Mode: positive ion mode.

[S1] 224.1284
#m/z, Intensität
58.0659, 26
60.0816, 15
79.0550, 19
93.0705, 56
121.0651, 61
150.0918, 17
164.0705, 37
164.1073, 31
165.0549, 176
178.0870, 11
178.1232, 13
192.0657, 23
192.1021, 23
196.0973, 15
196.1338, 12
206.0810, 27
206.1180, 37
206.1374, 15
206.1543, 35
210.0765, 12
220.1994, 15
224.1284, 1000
Main product ions: 206.1180 C12H16NO2+, 165.0549 C9H9O3+, 121.0651 C8H9O+, 93.0705 C7H9+. Composition C12H18NO3+; not identified further. Eluted at 3.4 min.

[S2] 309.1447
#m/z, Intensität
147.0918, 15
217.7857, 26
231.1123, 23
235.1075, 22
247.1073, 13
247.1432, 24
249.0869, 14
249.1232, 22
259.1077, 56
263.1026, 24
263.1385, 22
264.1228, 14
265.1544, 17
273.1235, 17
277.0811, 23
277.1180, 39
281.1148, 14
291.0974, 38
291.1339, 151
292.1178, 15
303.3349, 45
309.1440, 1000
Tentative composition C15H21N2O5+. Eluted at 3.3 min.

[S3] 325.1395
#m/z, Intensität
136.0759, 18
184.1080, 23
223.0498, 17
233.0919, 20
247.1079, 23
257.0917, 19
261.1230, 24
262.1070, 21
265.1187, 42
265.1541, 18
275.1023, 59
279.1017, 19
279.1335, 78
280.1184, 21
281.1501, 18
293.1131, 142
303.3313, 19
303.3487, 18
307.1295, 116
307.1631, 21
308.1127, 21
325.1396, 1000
C15H21N2O6+; most likely C15H20N2O6 as [M+H]+. No structure assigned. Eluted at 3.4 min.

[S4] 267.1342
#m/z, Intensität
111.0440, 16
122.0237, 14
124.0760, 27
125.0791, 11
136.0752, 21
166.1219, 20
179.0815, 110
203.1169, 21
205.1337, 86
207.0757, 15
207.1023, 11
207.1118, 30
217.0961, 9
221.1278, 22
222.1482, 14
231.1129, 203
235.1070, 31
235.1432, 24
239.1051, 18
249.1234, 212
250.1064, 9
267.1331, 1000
Main product ions: 249.1234 C13H17N2O3+, 231.1129 C13H15N2O2+, 205.1337 C12H17N2O+, 179.0815 C9H11N2O2+. Composition C13H19N2O4+; not identified further. Eluted at 3.3 min.

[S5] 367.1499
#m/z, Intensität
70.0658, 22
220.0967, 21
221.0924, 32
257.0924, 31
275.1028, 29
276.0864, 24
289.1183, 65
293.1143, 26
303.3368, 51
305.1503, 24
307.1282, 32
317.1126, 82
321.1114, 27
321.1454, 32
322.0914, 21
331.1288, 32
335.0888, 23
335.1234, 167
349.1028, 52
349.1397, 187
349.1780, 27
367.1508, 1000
Fragments: 349.1397 C17H21N2O6+, 335.1234 C16H19N2O6+, 317.1126 C16H17N2O5+. C17H23N2O7+; most likely C17H22N2O7 as [M+H]+. No structure assigned. Eluted at 3.4 min.

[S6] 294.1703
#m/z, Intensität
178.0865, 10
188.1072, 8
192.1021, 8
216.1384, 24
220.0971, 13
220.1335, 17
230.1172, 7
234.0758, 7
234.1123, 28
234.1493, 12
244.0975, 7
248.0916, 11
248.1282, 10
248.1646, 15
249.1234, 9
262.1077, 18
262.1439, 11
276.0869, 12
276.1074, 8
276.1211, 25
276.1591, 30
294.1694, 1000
Composition C16H24NO4+; not identified further. Eluted at 3.2 min.

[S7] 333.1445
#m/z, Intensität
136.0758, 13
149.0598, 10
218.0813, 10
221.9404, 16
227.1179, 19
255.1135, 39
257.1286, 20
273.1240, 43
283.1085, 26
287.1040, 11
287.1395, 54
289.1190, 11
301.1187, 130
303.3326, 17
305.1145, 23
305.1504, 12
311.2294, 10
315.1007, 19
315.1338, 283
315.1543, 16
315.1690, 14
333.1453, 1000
Fragment formulas: 315.1338 C17H19N2O4+, 301.1187 C16H17N2O4+, 287.1395 C16H19N2O3+, 283.1085 C16H15N2O3+, 273.1240 C15H17N2O3+, 255.1135 C15H15N2O2+. C17H21N2O5+; most likely C17H20N2O5 as [M+H]+. No structure assigned. Eluted at 3.3 min.

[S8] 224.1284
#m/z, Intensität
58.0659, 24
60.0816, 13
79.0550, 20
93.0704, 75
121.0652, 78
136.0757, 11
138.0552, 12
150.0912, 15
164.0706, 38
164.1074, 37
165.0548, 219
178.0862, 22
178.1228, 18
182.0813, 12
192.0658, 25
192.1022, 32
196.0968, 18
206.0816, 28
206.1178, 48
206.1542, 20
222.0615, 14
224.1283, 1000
Composition C12H18NO3+; not identified further. Eluted at 3.3 min.

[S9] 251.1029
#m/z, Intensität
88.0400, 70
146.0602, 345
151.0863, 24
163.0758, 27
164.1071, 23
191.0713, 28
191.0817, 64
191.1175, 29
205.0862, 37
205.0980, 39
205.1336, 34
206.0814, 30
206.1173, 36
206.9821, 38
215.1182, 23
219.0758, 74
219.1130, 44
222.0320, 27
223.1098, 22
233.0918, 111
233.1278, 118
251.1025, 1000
Composition C12H15N2O4+; not identified further. Eluted at 3.2 min.

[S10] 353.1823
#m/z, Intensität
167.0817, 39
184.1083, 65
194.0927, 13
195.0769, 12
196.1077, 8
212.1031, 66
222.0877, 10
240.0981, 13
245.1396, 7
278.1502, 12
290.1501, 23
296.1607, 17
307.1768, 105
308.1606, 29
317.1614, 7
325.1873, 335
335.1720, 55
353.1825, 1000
Composition C16H25N4O5+; not identified further. Eluted at 3.2 min.

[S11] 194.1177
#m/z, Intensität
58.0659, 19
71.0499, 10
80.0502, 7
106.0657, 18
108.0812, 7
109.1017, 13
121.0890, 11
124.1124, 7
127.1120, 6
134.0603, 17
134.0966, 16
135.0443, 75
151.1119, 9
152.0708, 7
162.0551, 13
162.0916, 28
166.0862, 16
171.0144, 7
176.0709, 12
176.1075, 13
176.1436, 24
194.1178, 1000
Composition C11H16NO2+; not identified further. Eluted at 3.3 min.

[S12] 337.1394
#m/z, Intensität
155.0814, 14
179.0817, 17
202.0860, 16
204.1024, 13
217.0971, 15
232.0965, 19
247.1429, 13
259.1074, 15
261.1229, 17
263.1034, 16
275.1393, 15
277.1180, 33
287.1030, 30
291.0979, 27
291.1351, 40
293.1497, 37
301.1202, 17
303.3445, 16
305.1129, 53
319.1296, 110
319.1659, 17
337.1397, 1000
Tentative composition C16H21N2O6+. Eluted at 3.2 min.

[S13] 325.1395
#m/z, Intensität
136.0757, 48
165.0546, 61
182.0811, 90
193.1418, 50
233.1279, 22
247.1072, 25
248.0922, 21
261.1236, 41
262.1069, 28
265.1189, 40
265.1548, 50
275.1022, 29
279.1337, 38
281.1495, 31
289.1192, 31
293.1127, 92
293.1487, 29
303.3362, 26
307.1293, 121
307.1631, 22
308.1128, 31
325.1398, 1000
C15H21N2O6+; most likely C15H20N2O6 as [M+H]+. No structure assigned. Class: Carboxylic acids and derivatives. Eluted at 3.2 min.
Ranked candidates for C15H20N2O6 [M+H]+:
- 12% NC(CCCC(=O)NC(Cc1ccc(O)cc1)C(=O)O)C(=O)O (in silico)
- 3% COC(=O)C(N)CCC(=O)NC(Cc1ccc(O)cc1)C(=O)O (in silico)
- 85% not listed

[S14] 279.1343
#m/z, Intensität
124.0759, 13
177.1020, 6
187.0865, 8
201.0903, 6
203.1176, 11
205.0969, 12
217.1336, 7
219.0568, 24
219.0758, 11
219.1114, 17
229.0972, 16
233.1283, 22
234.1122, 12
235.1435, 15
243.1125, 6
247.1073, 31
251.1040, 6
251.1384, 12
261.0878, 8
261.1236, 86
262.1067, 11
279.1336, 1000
Tentative composition C14H19N2O4+. Eluted at 3.3 min.

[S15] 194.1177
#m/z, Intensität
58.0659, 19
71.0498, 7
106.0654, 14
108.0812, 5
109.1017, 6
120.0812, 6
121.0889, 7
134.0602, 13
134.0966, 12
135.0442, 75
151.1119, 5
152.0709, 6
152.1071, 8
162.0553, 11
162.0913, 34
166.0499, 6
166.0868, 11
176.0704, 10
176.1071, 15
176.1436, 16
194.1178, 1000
Composition C11H16NO2+; not identified further. Eluted at 3.4 min.

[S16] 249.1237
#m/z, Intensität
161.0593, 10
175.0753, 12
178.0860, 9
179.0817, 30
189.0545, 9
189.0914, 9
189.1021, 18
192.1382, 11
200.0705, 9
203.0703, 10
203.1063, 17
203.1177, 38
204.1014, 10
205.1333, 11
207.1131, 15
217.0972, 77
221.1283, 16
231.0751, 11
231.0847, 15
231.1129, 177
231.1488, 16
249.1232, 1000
Composition C13H17N2O3+; not identified further. Eluted at 3.4 min.

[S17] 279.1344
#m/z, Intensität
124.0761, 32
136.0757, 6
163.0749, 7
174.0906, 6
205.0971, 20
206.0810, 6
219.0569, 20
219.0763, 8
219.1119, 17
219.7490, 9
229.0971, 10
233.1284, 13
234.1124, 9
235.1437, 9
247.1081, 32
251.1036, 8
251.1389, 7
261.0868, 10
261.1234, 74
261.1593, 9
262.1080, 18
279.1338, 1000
Tentative composition C14H19N2O4+. Possibly formed in the source. Eluted at 3.2 min.

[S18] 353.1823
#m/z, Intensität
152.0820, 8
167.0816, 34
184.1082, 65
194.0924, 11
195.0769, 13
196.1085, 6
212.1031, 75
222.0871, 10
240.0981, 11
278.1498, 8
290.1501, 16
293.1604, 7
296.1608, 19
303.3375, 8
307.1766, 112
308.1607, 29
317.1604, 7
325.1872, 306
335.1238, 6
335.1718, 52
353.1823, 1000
Composition C16H25N4O5+; not identified further. Eluted at 3.3 min.

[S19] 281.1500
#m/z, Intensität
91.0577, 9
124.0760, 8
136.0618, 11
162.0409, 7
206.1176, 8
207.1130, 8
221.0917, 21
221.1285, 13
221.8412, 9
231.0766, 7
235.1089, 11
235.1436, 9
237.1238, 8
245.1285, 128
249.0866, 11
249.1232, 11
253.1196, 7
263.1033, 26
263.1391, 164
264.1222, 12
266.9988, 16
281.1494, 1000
Assigned ions: 263.1391 C14H19N2O3+, 249.1232 C13H17N2O3+, 245.1285 C14H17N2O2+, 235.1089 C12H15N2O3+, 221.1285 C12H17N2O2+, 221.0917 C11H13N2O3+. Composition C14H21N2O4+; not identified further. Eluted at 3.4 min.
Ranked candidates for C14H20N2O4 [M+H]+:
- 15% NCCCC(NC(Cc1ccccc1)C(=O)O)C(=O)O
- 9% 2,5-bis(propylamino)terephthalic acid, CCCNc1cc(C(=O)O)c(NCCC)cc1C(=O)O
- 76% not listed

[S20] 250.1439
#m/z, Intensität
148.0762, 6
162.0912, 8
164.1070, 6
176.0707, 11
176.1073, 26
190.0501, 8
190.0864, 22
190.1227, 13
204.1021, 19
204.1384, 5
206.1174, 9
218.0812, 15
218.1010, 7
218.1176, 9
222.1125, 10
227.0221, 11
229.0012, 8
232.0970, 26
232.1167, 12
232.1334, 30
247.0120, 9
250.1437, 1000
Composition C14H20NO3+; not identified further. Eluted at 3.4 min.

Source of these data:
Listed for the study as a whole: Synechococcus, environmental samples
Acquired on: Orbitrap QExactive HF
Preparation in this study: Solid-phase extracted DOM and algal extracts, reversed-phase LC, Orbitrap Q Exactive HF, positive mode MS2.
Material: mixture of algal extract and marine DOM
Study: DOM Interlab-LCMS 2021 - lab15
Tags: DOM, Interlab Study
